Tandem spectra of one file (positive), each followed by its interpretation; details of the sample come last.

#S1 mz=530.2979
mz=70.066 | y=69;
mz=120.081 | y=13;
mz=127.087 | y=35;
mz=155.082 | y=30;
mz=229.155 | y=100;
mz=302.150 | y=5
C27H40N5O6+; most likely C27H39N5O6 as [M+H]+. No structure assigned. Class: Polypeptides. (p = 0.99). Retention time: 5.4 min.
Peak formulas, by exact mass: 302.150 C16H20N3O3+ | 229.155 C11H21N2O3+ | 155.082 C7H11N2O2+ | 127.087 C6H11N2O+ | 120.081 C8H10N+ | 70.066 C4H8N+
Structure candidates for C27H39N5O6 [M+H]+, most likely first: CCC(C)C(NC(=O)C1CCCN1C(=O)C(Cc1ccccc1)NC(=O)C1CCCN1C(=O)CN)C(=O)O: 0.49 | CC(C)CC(NC(=O)C1CCCN1C(=O)C(Cc1ccccc1)NC(=O)C1CCCN1C(=O)CN)C(=O)O: 0.21 | none of these: 0.30

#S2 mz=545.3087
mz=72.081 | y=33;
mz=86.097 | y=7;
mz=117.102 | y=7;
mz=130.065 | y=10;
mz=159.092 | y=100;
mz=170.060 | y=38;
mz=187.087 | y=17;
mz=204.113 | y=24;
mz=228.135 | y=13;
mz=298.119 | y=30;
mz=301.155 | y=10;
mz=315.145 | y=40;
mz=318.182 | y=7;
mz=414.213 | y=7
C27H41N6O6+; most likely C27H40N6O6 as [M+H]+. No structure assigned. (p = 0.98). Retention time: 5.4 min.
Peak formulas, by exact mass: 414.213 C21H28N5O4+ | 318.182 C17H24N3O3+ | 315.145 C16H19N4O3+ | 301.155 C17H21N2O3+ | 298.119 C16H16N3O3+ | 228.135 C10H18N3O3+ | 204.113 C11H14N3O+ | 187.087 C11H11N2O+ | 170.060 C11H8NO+ | 159.092 C10H11N2+ | 130.065 C9H8N+ | 117.102 C5H13N2O+ | 86.097 C5H12N+ | 72.081 C4H10N+
Structure candidates for C27H40N6O6 [M+H]+, most likely first: CC(C)CC(NC(=O)C(NC(=O)C(CCC(N)=O)NC(=O)C(N)Cc1c[nH]c2ccccc12)C(C)C)C(=O)O (in silico): 0.11 | CCC(C)C(NC(=O)C(NC(=O)C(CCC(N)=O)NC(=O)C(N)Cc1c[nH]c2ccccc12)C(C)C)C(=O)O (in silico): 0.06 | none of these: 0.83

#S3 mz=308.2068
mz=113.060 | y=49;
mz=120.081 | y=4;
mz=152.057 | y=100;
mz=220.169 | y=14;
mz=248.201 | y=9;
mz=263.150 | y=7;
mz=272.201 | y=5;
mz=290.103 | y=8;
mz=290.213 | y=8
Not annotated. Retention time: 5.4 min.

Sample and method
Mass spectrometer: Q Exactive
Study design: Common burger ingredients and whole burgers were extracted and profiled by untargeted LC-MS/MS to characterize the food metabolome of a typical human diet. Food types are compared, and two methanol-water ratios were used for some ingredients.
Run details: extract: methanol-water 1:1; method: reverse phase C18, positive ESI, Q Exactive; material: Burger
Dataset: Burger ingredients common human diet
Accession: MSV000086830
